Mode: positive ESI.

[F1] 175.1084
159.084	8
158.082	100	C7H12NO3+ loss of NH3
157.097	4	C7H13N2O2+ loss of H2O
129.104	10
128.071	15	C6H10NO2+ loss of CH5NO
116.071	7	C5H10NO2+ loss of C2H5NO
113.079	3
112.076	50	C6H10NO+ loss of CH5NO2
111.093	10	C6H11N2+ loss of CH2O2 + H2O
105.067	27	C3H9N2O2+ loss of C4H6O
89.044	3
88.041	83
84.082	19	C5H10N+ loss of C2H5NO3
76.042	4
71.051	3
70.067	44
70.031	4
59.063	4
ID: Ion C7H15N2O3+, likely [M+H]+ of C7H14N2O3; structure open. Estimated probability 0.97. Eluted at 0.3 min.
Ranked candidates for C7H14N2O3 [M+H]+: 2-amino-3-(butanoylamino)propanoic acid, CCCC(=O)NCC(N)C(=O)O, p=0.21 | CCCC(=O)NC(CN)C(=O)O (in silico), p=0.07 | not listed, p=0.72

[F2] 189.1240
173.101	7
172.098	100	C8H14NO3+ loss of NH3
171.113	2
170.082	3
143.119	7	C7H15N2O+ loss of CH2O2
142.086	11	C7H12NO2+ loss of CH5NO
142.050	4
126.092	48	C7H12NO+ loss of CH5NO2
125.108	9	C7H13N2+ loss of CH2O2 + H2O
105.067	19	C3H9N2O2+ loss of C5H8O
102.093	2
98.098	11	C6H12N+ loss of C2H5NO3
88.041	44
86.061	4	C4H8NO+
84.082	3
83.051	6
76.041	2
68.053	2
ID: Ion formula C8H17N2O3+; adduct and structure open. Estimated probability 1.00. Eluted at 0.4 min.

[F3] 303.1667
269.114	12
227.102	11	C10H15N2O4+ loss of C2H8N2O
200.141	61	C9H18N3O2+
199.109	42	C9H15N2O3+
183.113	53	C9H15N2O2+
171.113	27	C8H15N2O2+
166.088	29	C9H12NO2+
158.082	13	C7H12NO3+
155.118	100	C8H15N2O+
142.107	9
141.103	90	C7H13N2O+
139.040	31	C7H7O3+
138.092	42	C8H12NO+
113.108	28	C6H13N2+
110.025	28
98.025	14
87.057	10
86.098	54
ID: Ion C12H23N4O5+, likely [M+H]+ of C12H22N4O5; structure open. Estimated probability 0.99. Eluted at 0.5 min.

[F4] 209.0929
192.066	11	C10H10NO3+ loss of NH3
163.087	2
146.061	11	C9H8NO+ loss of CH5NO2
145.077	3
118.066	5	C8H8N+ loss of C2H5NO3
106.039	5
105.035	100	C7H5O+
104.051	4
91.056	2
ID: Ion C10H13N2O3+, likely [M+H]+ of C10H12N2O3; structure open. Estimated probability 1.00. Eluted at 0.5 min.
Ranked candidates for C10H12N2O3 [M+H]+: 3-amino-2-benzamidopropanoic acid, NCC(NC(=O)c1ccccc1)C(=O)O, p=0.22 | 3-(Benzoylamino)-Alanine, NC(CNC(=O)c1ccccc1)C(=O)O, p=0.05 | not listed, p=0.73

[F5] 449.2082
449.207	99	C18H33N4O7S+ precursor
276.155	52
259.148	24
258.146	93	C11H20N3O4+
242.101	40	C15H16NS+
240.135	35	C11H18N3O3+
233.151	39	C10H21N2O4+
220.119	17	C9H18NO5+
174.058	22
147.114	68	C6H15N2O2+
146.064	100	C6H12NOS+
139.039	22	C7H7O3+
130.088	64
129.103	95	C6H13N2O+
104.054	51
102.056	38	C4H8NO2+
84.082	27	C5H10N+
84.046	34
ID: Ion C18H33N4O7S+, likely [M+H]+ of C18H32N4O7S; structure open. Estimated probability 0.93. Eluted at 0.7 min.
Ranked candidates for C18H32N4O7S [M+H]+: CSCCC(NC(C)=O)C(=O)NC(CCC(=O)O)C(=O)NC(CCCCN)C(=O)O (in silico), p=0.15 | not listed, p=0.85

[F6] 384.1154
384.119	4	C14H18N5O8+ precursor
253.077	11
252.073	100	C9H10N5O4+
235.063	2
234.062	17
220.118	6
206.068	15
202.108	5
192.053	14	C7H6N5O2+
188.057	16
162.078	25	C7H8N5+
148.062	3
136.063	16	C5H6N5+ protonated adenine
127.040	3
ID: S-N6-succinyladenosine, C14H17N5O8, [M+H]+, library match (level 2). SMILES O=C(O)CC(Nc1ncnc2c1ncn2C1OC(CO)C(O)C1O)C(=O)O Isomers are not excluded. Eluted at 0.7 min.

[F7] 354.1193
254.082	3
242.086	3
234.082	3
216.064	3
212.071	13	C13H10NO2+
196.078	3
192.067	9	C10H10NO3+
189.075	9
188.071	86	C11H10NO2+
174.055	17	C10H8NO2+
170.061	4	C11H8NO+
160.076	3
152.071	4
147.064	10
146.061	100	C9H8NO+
130.068	3
128.050	4	C9H6N+
120.082	3
ID: Ion C16H20NO8+, likely [M+H]+ of C16H19NO8; structure open. Estimated probability 0.98. Eluted at 0.9 min.
Ranked candidates for C16H19NO8 [M+H]+: O=C(O)CC1C(=O)N(C2OC(CO)C(O)C(O)C2O)c2ccccc21, p=0.08 | O=C1Nc2ccccc2C1CC(=O)C1(O)C(O)OC(CO)C(O)C1O, p=0.04 | O=C(O)Cc1[nH]c2ccccc2c1OC1C(O)OC(CO)C(O)C1O, p=0.03 | not listed, p=0.85

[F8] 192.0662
163.058	14
162.055	100	C9H8NO2+ loss of CH2O
146.059	8
145.047	13
144.044	75	C9H6NO+ loss of CH4O2
139.040	4	C7H7O3+ loss of C3H3N
128.054	6
121.030	5
117.052	3
116.051	33	C8H6N+ loss of C2H4O3
89.039	6	C7H5+
ID: Ion C10H10NO3+, likely [M+H]+ of C10H9NO3; structure open. Estimated probability 0.83. Eluted at 1.1 min.

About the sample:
Source given for the study: food metagenome
Instrument: maXis
Extract: ethanol-water (19:1)
Setting: solid material, frozen
Food category: food_source_plant
Material: Mung_beans_NS_as_to_fat_added_in_cooking
Method: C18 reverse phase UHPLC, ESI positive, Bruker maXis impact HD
Data set: GFOP - Food - Beverage - Data set 1
